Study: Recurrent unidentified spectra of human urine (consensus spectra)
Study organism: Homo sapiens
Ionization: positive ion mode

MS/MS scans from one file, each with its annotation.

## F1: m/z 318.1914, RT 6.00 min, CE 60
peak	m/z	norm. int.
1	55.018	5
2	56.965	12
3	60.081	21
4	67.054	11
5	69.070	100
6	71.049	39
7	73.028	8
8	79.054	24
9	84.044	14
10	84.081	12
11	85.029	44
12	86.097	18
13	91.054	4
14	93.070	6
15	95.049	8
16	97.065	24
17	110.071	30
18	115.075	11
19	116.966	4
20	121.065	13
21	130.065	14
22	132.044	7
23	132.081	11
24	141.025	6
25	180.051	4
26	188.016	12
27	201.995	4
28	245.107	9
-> Lipid: CAR 8:1;O2 (C15H27NO6, [M+H]+).
Peak formulas, by exact mass: 55.018 = C3H3O+; 60.081 = C3H10N+; 67.054 = C5H7+; 69.070 = C5H9+; 71.049 = C4H7O+; 73.028 = C3H5O2+; 79.054 = C6H7+; 84.044 = C4H6NO+; 84.081 = C5H10N+; 85.029 = C4H5O2+; 86.097 = C5H12N+; 91.054 = C7H7+; 93.070 = C7H9+; 95.049 = C6H7O+; 97.065 = C6H9O+; 115.075 = C6H11O2+; 121.065 = C8H9O+; 130.065 = C9H8N+; 132.044 = C8H6NO+; 132.081 = C9H10N+; 180.051 = C5H10NO6+

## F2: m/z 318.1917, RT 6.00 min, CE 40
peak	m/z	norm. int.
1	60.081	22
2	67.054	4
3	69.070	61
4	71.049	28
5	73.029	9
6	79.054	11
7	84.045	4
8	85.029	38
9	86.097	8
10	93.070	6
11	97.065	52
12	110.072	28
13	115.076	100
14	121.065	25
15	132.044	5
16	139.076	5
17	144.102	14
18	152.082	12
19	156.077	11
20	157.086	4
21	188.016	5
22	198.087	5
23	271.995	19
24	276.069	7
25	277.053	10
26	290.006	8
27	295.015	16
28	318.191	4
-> The ion is C15H28NO6+.
Peak formulas, by exact mass: 60.081 = C3H10N+; 67.054 = C5H7+; 69.070 = C5H9+; 71.049 = C4H7O+; 73.029 = C3H5O2+; 79.054 = C6H7+; 85.029 = C4H5O2+; 86.097 = C5H12N+; 93.070 = C7H9+; 97.065 = C6H9O+; 115.076 = C6H11O2+; 121.065 = C8H9O+; 132.044 = C8H6NO+; 139.076 = C8H11O2+; 144.102 = C7H14NO2+; 157.086 = C8H13O3+; 318.191 = C15H28NO6+ (precursor)

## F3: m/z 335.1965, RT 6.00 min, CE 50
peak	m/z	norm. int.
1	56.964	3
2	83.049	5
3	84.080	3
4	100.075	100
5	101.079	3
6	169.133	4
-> The ion is C18H27N2O4+.
Peak formulas, by exact mass: 83.049 = C5H7O+; 100.075 = C5H10NO+

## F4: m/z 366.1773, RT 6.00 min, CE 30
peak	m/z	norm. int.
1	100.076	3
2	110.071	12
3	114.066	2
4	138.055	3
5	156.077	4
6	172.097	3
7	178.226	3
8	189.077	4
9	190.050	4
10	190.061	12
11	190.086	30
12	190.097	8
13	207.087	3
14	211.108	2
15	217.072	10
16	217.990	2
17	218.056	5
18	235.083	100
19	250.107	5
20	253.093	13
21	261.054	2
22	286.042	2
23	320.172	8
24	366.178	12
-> The ion is C16H24N5O5+.
Candidates, with the chance of each: CCC(C)C(NC(=O)C(Cc1cnc[nH]1)NC(=O)C(N)CC(=O)O)C(=O)O as [M+H-H2O]+ 5%; C=C(NC=O)C(=O)NC(Cc1cnc[nH]1)C(=O)NC(CC(C)C)C(=O)O as [M+H]+ (in silico) 5%; other 90%
Peak formulas, by exact mass: 110.071 = C5H8N3+; 190.061 = C9H8N3O2+; 190.086 = C11H12NO2+; 190.097 = C10H12N3O+; 217.072 = C10H9N4O2+; 218.056 = C10H8N3O3+; 235.083 = C10H11N4O3+; 250.107 = C13H16NO4+; 253.093 = C10H13N4O4+; 320.172 = C15H22N5O3+; 366.178 = C16H24N5O5+ (precursor)

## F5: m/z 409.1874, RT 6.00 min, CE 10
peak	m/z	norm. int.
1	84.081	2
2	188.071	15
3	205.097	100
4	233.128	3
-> The ion is C22H25N4O4+.
Peak formulas, by exact mass: 188.071 = C11H10NO2+; 205.097 = C11H13N2O2+

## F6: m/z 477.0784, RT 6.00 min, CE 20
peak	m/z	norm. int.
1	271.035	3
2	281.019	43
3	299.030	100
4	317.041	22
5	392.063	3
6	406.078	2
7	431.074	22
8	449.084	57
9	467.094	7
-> The ion is best explained as C20H17N2O12+.
Peak formulas, by exact mass: 317.041 = C14H9N2O7+; 431.074 = C19H15N2O10+; 449.084 = C19H17N2O11+

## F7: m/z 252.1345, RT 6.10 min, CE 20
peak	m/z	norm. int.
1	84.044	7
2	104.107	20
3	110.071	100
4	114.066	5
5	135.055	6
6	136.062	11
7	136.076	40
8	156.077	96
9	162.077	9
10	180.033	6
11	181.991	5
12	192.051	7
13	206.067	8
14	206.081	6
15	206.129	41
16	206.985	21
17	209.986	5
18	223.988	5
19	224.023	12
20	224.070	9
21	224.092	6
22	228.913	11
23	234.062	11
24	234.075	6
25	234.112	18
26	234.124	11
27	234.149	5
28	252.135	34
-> Ion C12H18N3O3+, likely [M+H]+ of C12H17N3O3; structure open.
Peak formulas, by exact mass: 84.044 = C4H6NO+; 104.107 = C5H14NO+; 110.071 = C5H8N3+; 114.066 = C4H8N3O+; 135.055 = C7H7N2O+; 136.076 = C8H10NO+; 156.077 = C6H10N3O2+; 206.081 = C11H12NO3+; 206.129 = C11H16N3O+; 234.124 = C12H16N3O2+; 252.135 = C12H18N3O3+ (precursor)

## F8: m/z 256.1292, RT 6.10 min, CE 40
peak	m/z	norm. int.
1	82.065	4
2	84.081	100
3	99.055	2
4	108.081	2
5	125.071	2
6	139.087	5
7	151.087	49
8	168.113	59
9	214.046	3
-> Level 4: C11H17N3O4 | [M+H]+.
Peak formulas, by exact mass: 84.081 = C5H10N+; 139.087 = C7H11N2O+; 151.087 = C8H11N2O+; 168.113 = C8H14N3O+
